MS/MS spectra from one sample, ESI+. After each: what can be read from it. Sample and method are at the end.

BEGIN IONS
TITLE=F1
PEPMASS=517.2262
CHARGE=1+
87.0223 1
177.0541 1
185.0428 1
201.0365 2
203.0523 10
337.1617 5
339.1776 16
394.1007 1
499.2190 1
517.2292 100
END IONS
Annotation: Likely formula C22H38O12 ([M+Na]+, ion C22H38NaO12+). Observed at 230 s.
Peak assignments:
- 177.0541 = C10H9O3+
- 185.0428 = C6H10NaO5+
- 201.0365 = C6H10NaO6+
- 203.0523 = C6H12NaO6+
- 337.1617 = C16H26NaO6+ loss of C6H12O6
- 339.1776 = C16H28NaO6+ loss of C6H10O6
- 517.2292 = C22H38NaO12+ (precursor)
Structure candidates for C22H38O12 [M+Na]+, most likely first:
- C=CC(C)(CCC=C(C)COC1OC(CO)C(O)C(O)C1O)OC1OC(CO)C(O)C(O)C1O (in silico): 0.15
- CC(=CCOC1OC(CO)C(O)C(O)C1O)CCC=C(C)COC1OC(CO)C(O)C(O)C1O: 0.13
- other: 0.72

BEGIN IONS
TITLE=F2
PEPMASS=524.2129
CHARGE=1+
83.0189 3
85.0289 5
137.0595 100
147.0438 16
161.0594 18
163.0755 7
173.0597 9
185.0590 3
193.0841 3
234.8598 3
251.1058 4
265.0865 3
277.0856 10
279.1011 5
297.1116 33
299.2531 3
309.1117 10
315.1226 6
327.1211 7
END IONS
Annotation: Likely formula C25H30O11 ([M+NH4]+, ion C25H34NO11+). Observed at 241 s.
Peak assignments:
- 85.0289 = C4H5O2+
- 137.0595 = C8H9O2+
- 147.0438 = C9H7O2+
- 161.0594 = C10H9O2+
- 163.0755 = C10H11O2+
- 173.0597 = C11H9O2+
- 277.0856 = C18H13O3+
- 279.1011 = C18H15O3+
- 297.1116 = C18H17O4+
- 315.1226 = C18H19O5+
Structure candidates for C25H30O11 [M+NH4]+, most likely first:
- COc1cc(C2Oc3c(OC4OC(CO)C(O)C(O)C4O)cc(C=CCO)cc3C2CO)ccc1O: 0.06
- COc1cc(C2Oc3cc(C=CCO)ccc3OC2CO)ccc1OC1OC(CO)C(O)C(O)C1O (in silico): 0.04
- other: 0.90

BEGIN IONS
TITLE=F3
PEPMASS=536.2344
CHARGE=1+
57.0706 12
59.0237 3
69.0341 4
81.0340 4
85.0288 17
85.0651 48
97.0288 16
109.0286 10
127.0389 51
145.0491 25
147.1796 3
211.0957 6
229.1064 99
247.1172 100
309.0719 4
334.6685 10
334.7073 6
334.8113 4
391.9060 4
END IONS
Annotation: Likely formula C23H34O13 ([M+NH4]+, ion C23H38NO13+). Class: Saccharolipids. Observed at 242 s.
Peak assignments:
- 57.0706 = C4H9+
- 69.0341 = C4H5O+
- 81.0340 = C5H5O+
- 85.0288 = C4H5O2+
- 85.0651 = C5H9O+
- 97.0288 = C5H5O2+
- 109.0286 = C6H5O2+
- 127.0389 = C6H7O3+
- 145.0491 = C6H9O4+
- 211.0957 = C11H15O4+
- 229.1064 = C11H17O5+
- 247.1172 = C11H19O6+

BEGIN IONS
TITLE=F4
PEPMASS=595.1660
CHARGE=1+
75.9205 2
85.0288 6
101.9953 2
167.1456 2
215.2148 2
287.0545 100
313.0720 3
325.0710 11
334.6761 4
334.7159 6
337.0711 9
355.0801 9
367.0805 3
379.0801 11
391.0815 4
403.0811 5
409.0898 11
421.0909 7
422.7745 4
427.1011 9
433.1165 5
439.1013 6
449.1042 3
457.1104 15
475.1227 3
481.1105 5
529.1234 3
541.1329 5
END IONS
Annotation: Composition C27H31O15+; not identified further. Observed at 227 s.
Peak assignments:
- 85.0288 = C4H5O2+
- 287.0545 = C15H11O6+
- 325.0710 = C18H13O6+
- 337.0711 = C19H13O6+
- 355.0801 = C19H15O7+
- 427.1011 = C22H19O9+ loss of C5H12O6
- 541.1329 = C27H25O12+ loss of 3 H2O

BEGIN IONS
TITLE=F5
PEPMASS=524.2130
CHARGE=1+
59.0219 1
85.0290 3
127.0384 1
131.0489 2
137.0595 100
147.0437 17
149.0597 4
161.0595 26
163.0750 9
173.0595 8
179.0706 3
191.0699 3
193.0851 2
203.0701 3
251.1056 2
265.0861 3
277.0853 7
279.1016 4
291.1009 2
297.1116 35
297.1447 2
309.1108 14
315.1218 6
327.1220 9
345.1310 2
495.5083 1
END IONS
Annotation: Likely formula C25H30O11 ([M+NH4]+, ion C25H34NO11+). Observed at 239 s.
Peak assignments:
- 137.0595 = C8H9O2+
- 147.0437 = C9H7O2+
- 161.0595 = C10H9O2+
- 163.0750 = C10H11O2+
- 173.0595 = C11H9O2+
- 277.0853 = C18H13O3+
- 279.1016 = C18H15O3+
- 297.1116 = C18H17O4+
- 315.1218 = C18H19O5+
- 327.1220 = C19H19O5+ loss of C6H15NO6
Structure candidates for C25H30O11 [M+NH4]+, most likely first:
- COc1cc(C2Oc3c(OC4OC(CO)C(O)C(O)C4O)cc(C=CCO)cc3C2CO)ccc1O: 0.06
- COc1cc(C2Oc3cc(C=CCO)ccc3OC2CO)ccc1OC1OC(CO)C(O)C(O)C1O (in silico): 0.04
- other: 0.90

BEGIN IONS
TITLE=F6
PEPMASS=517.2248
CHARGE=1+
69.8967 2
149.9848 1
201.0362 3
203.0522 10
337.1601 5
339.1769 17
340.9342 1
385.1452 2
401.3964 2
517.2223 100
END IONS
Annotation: Unknown. Observed at 233 s.

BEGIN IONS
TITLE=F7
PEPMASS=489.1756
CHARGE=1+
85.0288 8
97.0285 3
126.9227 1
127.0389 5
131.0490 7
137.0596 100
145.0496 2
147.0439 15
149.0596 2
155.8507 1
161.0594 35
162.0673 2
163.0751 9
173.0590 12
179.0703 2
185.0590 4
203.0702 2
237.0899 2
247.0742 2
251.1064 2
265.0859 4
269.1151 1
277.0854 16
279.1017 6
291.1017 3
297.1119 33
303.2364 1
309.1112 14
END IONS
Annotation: Composition C25H29O10+; not identified further. Observed at 240 s.
Peak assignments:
- 85.0288 = C4H5O2+
- 127.0389 = C6H7O3+
- 131.0490 = C9H7O+
- 137.0596 = C8H9O2+
- 147.0439 = C9H7O2+
- 161.0594 = C10H9O2+
- 163.0751 = C10H11O2+
- 173.0590 = C11H9O2+
- 185.0590 = C12H9O2+
- 277.0854 = C18H13O3+
- 279.1017 = C18H15O3+
- 297.1119 = C18H17O4+ loss of C7H12O6
- 309.1112 = C19H17O4+ loss of C6H12O6

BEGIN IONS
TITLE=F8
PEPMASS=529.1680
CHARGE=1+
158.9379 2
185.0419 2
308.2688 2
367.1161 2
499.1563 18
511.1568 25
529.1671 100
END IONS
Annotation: Likely formula C25H30O11 ([M+Na]+, ion C25H30NaO11+). Observed at 239 s.
Peak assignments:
- 185.0419 = C6H10NaO5+
- 367.1161 = C19H20NaO6+ loss of C6H10O5
- 499.1563 = C24H28NaO10+ loss of CH2O
- 511.1568 = C25H28NaO10+ loss of H2O
- 529.1671 = C25H30NaO11+ (precursor)

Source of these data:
Source: Eryngium yuccifolium
Mass spectrometer: Orbitrap Fusion
Study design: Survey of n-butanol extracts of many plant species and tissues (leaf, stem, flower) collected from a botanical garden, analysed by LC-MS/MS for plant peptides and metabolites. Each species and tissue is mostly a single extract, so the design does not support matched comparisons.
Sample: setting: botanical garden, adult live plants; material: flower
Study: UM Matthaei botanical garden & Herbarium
